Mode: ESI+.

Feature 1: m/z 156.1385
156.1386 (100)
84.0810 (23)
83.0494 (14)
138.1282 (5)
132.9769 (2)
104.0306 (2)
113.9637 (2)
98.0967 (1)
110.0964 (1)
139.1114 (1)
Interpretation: Composition C9H18NO+; not identified further. tR 0.4 min.
Annotated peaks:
  83.0494 C5H7O+ (C4H11N lost)
  84.0810 C5H10N+ (C4H8O lost)
  98.0967 C6H12N+ (C3H6O lost)
  110.0964 C7H12N+ (C2H6O lost)
  138.1282 C9H16N+ (H2O lost)
  139.1114 C9H15O+ (NH3 lost)
  156.1386 C9H18NO+ (precursor)

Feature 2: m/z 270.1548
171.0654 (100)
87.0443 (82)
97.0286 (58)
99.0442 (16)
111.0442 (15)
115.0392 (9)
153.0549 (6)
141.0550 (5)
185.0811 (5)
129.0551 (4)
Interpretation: Ion C10H24NO7+, likely [M+NH4]+ of C10H20O7; structure open. tR 0.5 min.
Annotated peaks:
  87.0443 C4H7O2+
  97.0286 C5H5O2+
  99.0442 C5H7O2+
  111.0442 C6H7O2+
  115.0392 C5H7O3+
  129.0551 C6H9O3+
  141.0550 C7H9O3+
  153.0549 C8H9O3+
  171.0654 C8H11O4+ (C2H13NO3 lost)
  185.0811 C9H13O4+ (CH11NO3 lost)

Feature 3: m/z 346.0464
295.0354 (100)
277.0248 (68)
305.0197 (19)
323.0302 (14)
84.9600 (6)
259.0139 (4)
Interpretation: Level 4: C16H10F2N3O2S+. tR 2.0 min.
Annotated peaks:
  259.0139 C13H5F2N2S+ (C3H5NO2 lost)
  277.0248 C13H7F2N2OS+ (C3H3NO lost)
  305.0197 C14H7F2N2O2S+ (C2H3N lost)

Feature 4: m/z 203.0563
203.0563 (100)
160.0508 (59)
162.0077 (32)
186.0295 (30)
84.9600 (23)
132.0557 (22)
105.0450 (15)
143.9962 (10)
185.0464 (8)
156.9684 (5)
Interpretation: Ion C9H7N4O2+, likely [M+H]+ of C9H6N4O2; structure open. tR 2.0 min.
Candidates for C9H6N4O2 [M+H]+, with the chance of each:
  22% 3,6-dihydroimidazo[4,5-f]quinazoline-7,9-dione, O=c1[nH]c(=O)c2c(ccc3[nH]cnc32)[nH]1
  8% 1,5-dihydroimidazo[4,5-g]quinazoline-6,8-dione, O=c1[nH]c(=O)c2cc3[nH]cnc3cc2[nH]1
  4% 3,9-dihydroimidazo[4,5-h]quinazoline-6,8-dione, O=c1[nH]c(=O)c2ccc3[nH]cnc3c2[nH]1
  66% something else
Annotated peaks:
  105.0450 C6H5N2+ (C3H2N2O2 lost)
  132.0557 C7H6N3+ (C2HNO2 lost)
  160.0508 C8H6N3O+ (HNCO lost)
  185.0464 C9H5N4O+ (H2O lost)
  203.0563 C9H7N4O2+ (precursor)

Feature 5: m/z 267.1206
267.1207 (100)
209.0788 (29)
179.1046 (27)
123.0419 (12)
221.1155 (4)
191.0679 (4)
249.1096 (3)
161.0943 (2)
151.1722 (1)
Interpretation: Ion C12H20NaO5+, likely [M+Na]+ of C12H20O5; structure open. tR 2.0 min.
Annotated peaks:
  123.0419 C5H8NaO2+
  161.0943 C9H14NaO+
  179.1046 C9H16NaO2+ (C3H4O3 lost)
  191.0679 C9H12NaO3+ (C3H8O2 lost)
  209.0788 C9H14NaO4+ (C3H6O lost)
  221.1155 C11H18NaO3+ (CH2O2 lost)
  249.1096 C12H18NaO4+ (H2O lost)
  267.1207 C12H20NaO5+ (precursor)

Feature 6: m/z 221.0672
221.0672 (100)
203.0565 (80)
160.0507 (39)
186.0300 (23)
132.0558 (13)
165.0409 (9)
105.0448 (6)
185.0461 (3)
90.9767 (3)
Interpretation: Putatively 6-propionylpteridine-2,4(1H,3H)-dione (C9H8N4O3, [M+H]+): O=c1[nH]c(=O)[nH]c2ncc(C(=O)CC)nc12. (Organoheterocyclic compounds / Pteridines and derivatives). tR 2.1 min.
Annotated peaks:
  105.0448 C6H5N2+
  132.0558 C7H6N3+ (C2H3NO3 lost)
  160.0507 C8H6N3O+ (CH3NO2 lost)
  165.0409 C6H5N4O2+ (piece *c1cnc2[nH]c(=O)[nH]c(=O)c2n1)
  185.0461 C9H5N4O+ (2 H2O lost)
  203.0565 C9H7N4O2+ (H2O lost)
  221.0672 C9H9N4O3+ (precursor)

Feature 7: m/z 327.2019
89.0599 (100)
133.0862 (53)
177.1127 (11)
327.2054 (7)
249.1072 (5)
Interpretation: C14H30O8, seen as [M+H]+; assigned to heptaethylene glycol, OCCOCCOCCOCCOCCOCCOCCO. Likely class: Organooxygen compounds. tR 2.2 min.
Candidates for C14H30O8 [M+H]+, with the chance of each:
  97% heptaethylene glycol, OCCOCCOCCOCCOCCOCCOCCO
  3% something else
Annotated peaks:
  89.0599 C4H9O2+ (piece *CCOCCO)
  133.0862 C6H13O3+ (piece *CCOCCOCCO)
  177.1127 C8H17O4+ (piece *CCOCCOCCOCCO)
  327.2054 C14H31O8+ (precursor)

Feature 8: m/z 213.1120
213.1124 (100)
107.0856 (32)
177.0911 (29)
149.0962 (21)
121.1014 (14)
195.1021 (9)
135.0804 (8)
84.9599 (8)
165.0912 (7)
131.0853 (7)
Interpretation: Composition C11H17O4+; not identified further. tR 2.3 min.
Annotated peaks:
  107.0856 C8H11+
  121.1014 C9H13+ (C2H4O4 lost)
  131.0853 C10H11+ (CH6O4 lost)
  135.0804 C9H11O+ (C2H6O3 lost)
  149.0962 C10H13O+ (CH2O2 + H2O lost)
  165.0912 C10H13O2+ (CH4O2 lost)
  177.0911 C11H13O2+ (2 H2O lost)
  195.1021 C11H15O3+ (H2O lost)
  213.1124 C11H17O4+ (precursor)

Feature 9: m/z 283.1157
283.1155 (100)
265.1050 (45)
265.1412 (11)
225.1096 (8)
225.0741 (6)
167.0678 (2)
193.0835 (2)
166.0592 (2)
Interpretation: Ion C12H20NaO6+, likely [M+Na]+ of C12H20O6; structure open. tR 2.4 min.
Annotated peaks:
  167.0678 C7H12NaO3+
  193.0835 C9H14NaO3+ (C3H6O3 lost)
  225.0741 C9H14NaO5+ (C3H6O lost)
  225.1096 C10H18NaO4+ (C2H2O2 lost)
  265.1050 C12H18NaO5+ (H2O lost)
  283.1155 C12H20NaO6+ (precursor)

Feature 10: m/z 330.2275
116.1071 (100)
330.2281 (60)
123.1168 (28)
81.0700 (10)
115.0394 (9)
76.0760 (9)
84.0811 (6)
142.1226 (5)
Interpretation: Ion C17H32NO5+, likely [M+H]+ of C17H31NO5; structure open. Likely class: Fatty Acyls. tR 2.5 min.
Candidates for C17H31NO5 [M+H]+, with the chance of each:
  9% COCCN1C(C)(C)CC(OC(=O)CCCC(=O)O)CC1(C)C (in silico)
  6% COCCN1C(C)(C)CC(OC(=O)CCC(=O)OC)CC1(C)C (in silico)
  85% something else
Annotated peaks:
  76.0760 C3H10NO+
  81.0700 C6H9+
  84.0811 C5H10N+
  115.0394 C5H7O3+
  116.1071 C6H14NO+
  123.1168 C9H15+
  142.1226 C8H16NO+
  330.2281 C17H32NO5+ (precursor)

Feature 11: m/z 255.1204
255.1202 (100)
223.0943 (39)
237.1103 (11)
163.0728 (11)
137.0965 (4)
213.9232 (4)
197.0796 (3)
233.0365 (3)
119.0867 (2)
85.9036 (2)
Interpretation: Ion C11H20NaO5+, likely [M+Na]+ of C11H20O5; structure open. tR 2.6 min.
Annotated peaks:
  137.0965 C9H13O+
  163.0728 C8H12NaO2+ (C3H8O3 lost)
  197.0796 C8H14NaO4+ (C3H6O lost)
  223.0943 C10H16NaO4+ (CH4O lost)
  237.1103 C11H18NaO4+ (H2O lost)
  255.1202 C11H20NaO5+ (precursor)

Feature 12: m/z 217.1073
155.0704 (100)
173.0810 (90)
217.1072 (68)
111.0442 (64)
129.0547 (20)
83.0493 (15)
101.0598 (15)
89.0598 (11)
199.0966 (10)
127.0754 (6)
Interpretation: Composition C10H17O5+; not identified further. tR 2.6 min.
Annotated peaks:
  83.0493 C5H7O+
  89.0598 C4H9O2+
  101.0598 C5H9O2+
  111.0442 C6H7O2+
  127.0754 C7H11O2+ (C3H6O3 lost)
  129.0547 C6H9O3+ (C4H8O2 lost)
  155.0704 C8H11O3+ (C2H6O2 lost)
  173.0810 C8H13O4+ (C2H4O lost)
  199.0966 C10H15O4+ (H2O lost)
  217.1072 C10H17O5+ (precursor)

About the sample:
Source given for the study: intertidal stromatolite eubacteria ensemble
Mass spectrometer: Q Exactive
Preparation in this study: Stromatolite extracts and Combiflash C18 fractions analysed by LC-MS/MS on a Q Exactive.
Setting: intertidal pool
Project: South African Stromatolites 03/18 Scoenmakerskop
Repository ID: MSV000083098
